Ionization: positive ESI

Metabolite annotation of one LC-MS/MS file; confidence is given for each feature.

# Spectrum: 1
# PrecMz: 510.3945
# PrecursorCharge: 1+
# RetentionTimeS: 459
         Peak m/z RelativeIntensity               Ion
         104.1073               100        C5H14NO+
         510.3944                39 C26H57NO6P+ (precursor)
         184.0742                30      C5H15NO4P+
         125.0002                 9        C2H6O4P+
          86.0960                 6
         105.1093                 6
         240.1009                 4      C8H19NO5P+
         121.1017                 4
$$$$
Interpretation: Tentative: LPC O-18:0 (C26H56NO6P, [M+H]+). Branching and the place of the chain on the backbone are not determined.

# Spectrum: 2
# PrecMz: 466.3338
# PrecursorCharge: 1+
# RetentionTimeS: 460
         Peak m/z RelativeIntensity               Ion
         294.3173               100        C20H40N+
         312.3280                50       C20H42NO+
         295.3206                23
         448.3213                17     C23H47NO5P+
         313.3307                12
         466.3307                 7 C23H49NO6P+ (precursor)
         392.2947                 6     C20H43NO4P+
         449.3242                 5
$$$$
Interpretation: Ion C23H49NO6P+, likely [M+H]+ of C23H48NO6P; structure open. (p = 0.98).
Chance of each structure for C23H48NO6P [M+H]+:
  CCCCCCCCC=CCCCCCCCCNCCOP(=O)(O)OCC(O)CO (in silico): 0.09
  other: 0.91

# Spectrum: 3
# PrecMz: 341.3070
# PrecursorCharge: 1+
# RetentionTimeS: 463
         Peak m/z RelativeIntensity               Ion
          95.0859               100          C7H11+
         284.2992                77
          81.0701                67           C6H9+
         109.1020                55          C8H13+
         123.1175                53          C9H15+
          91.0546                29           C7H7+
         138.9183                26
         105.0764                24
          83.0853                21          C6H11+
         195.0839                20
          97.1020                18          C7H13+
          82.0747                17
         147.0840                16
          79.0524                16
         161.1331                15         C12H17+
         101.0218                14
         211.1111                14
         219.1287                14
         121.1020                14          C9H13+
         136.9274                13
         281.0518                12
         149.0600                12
$$$$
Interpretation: Ion formula C21H41O3+; adduct and structure open. (p = 0.95)

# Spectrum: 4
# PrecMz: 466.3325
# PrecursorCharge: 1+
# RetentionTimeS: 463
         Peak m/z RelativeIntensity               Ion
         294.3167               100        C20H40N+
         312.3280                50       C20H42NO+
         295.3201                23
         448.3206                21     C23H47NO5P+
         313.3310                13
         466.3335                 6 C23H49NO6P+ (precursor)
         392.2959                 6     C20H43NO4P+
         155.0097                 6
         449.3260                 5
$$$$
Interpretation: Ion C23H49NO6P+, likely [M+H]+ of C23H48NO6P; structure open. (p = 0.98).
Chance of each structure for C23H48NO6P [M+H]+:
  CCCCCCCCC=CCCCCCCCCNCCOP(=O)(O)OCC(O)CO (in silico): 0.09
  other: 0.91

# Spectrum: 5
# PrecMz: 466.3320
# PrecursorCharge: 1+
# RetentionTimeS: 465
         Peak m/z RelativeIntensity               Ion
         294.3172               100        C20H40N+
         312.3281                46       C20H42NO+
         295.3210                25
         448.3215                21     C23H47NO5P+
         466.3309                10 C23H49NO6P+ (precursor)
         313.3304                 8
         155.0102                 6        C3H8O5P+
         392.2919                 5     C20H43NO4P+
         296.3250                 5
         449.3236                 5
$$$$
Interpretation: Ion C23H49NO6P+, likely [M+H]+ of C23H48NO6P; structure open. Likely class: Glycerophospholipids. (p = 0.97).
Chance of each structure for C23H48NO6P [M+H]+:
  CCCCCCCCC=CCCCCCCCCNCCOP(=O)(O)OCC(O)CO (in silico): 0.09
  other: 0.91

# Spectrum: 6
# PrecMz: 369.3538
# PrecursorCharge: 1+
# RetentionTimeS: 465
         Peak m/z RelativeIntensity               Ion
         161.1337               100         C12H17+
         147.1169                89         C11H15+
         135.1169                55         C10H15+
         369.3533                40 C27H45+ (precursor)
         105.0708                35           C8H9+
         175.1490                35         C13H19+
         119.0861                34          C9H11+
         133.1016                31         C10H13+
          95.0851                31          C7H11+
         109.1015                30          C8H13+
         149.1324                29         C11H17+
         203.1812                24         C15H23+
         107.0865                21          C8H11+
         123.1175                20          C9H15+
         121.1007                19          C9H13+
          81.0703                18           C6H9+
         162.1374                17
          91.0548                17           C7H7+
         159.1183                16         C12H15+
         215.1818                15
         163.1469                15
         189.1654                15         C14H21+
$$$$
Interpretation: Ion formula C27H45+; adduct and structure open. Likely class: Steroids and steroid derivatives. (p = 1.00)

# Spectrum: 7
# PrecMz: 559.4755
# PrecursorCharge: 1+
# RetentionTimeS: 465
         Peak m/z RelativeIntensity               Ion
         177.0553               100        C10H9O3+
         559.4762                60 C36H63O4+ (precursor)
         145.0287                31         C9H5O2+
         147.0442                11         C9H7O2+
         178.0603                10
         541.4665                 7       C36H61O3+
         117.0339                 5          C8H5O+
$$$$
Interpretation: Ion formula C36H63O4+; adduct and structure open. Likely class: Cinnamic acids and derivatives. (p = 0.99)

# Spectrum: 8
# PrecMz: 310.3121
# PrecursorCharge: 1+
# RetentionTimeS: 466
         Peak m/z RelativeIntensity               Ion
         310.3119               100 C20H40NO+ (precursor)
          95.0859                81          C7H11+
          72.0442                80         C3H6NO+
          91.0544                60           C7H7+
         121.1009                51          C9H13+
          93.0694                45           C7H9+
         114.0919                43        C6H12NO+
          81.0699                41           C6H9+
         161.1327                37         C12H17+
         156.1395                33        C9H18NO+
         109.1001                32
         135.1176                28         C10H15+
         119.0855                25          C9H11+
         147.1177                22         C11H15+
         145.1016                20
         128.1078                17        C7H14NO+
         107.0869                17          C8H11+
         131.0856                16
         142.1201                16
          77.0387                16           C6H5+
          79.0544                15           C6H7+
         105.0681                13
$$$$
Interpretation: Ion formula C20H40NO+; adduct and structure open. Another ion of the same compound would help confirm this. (p = 0.98)
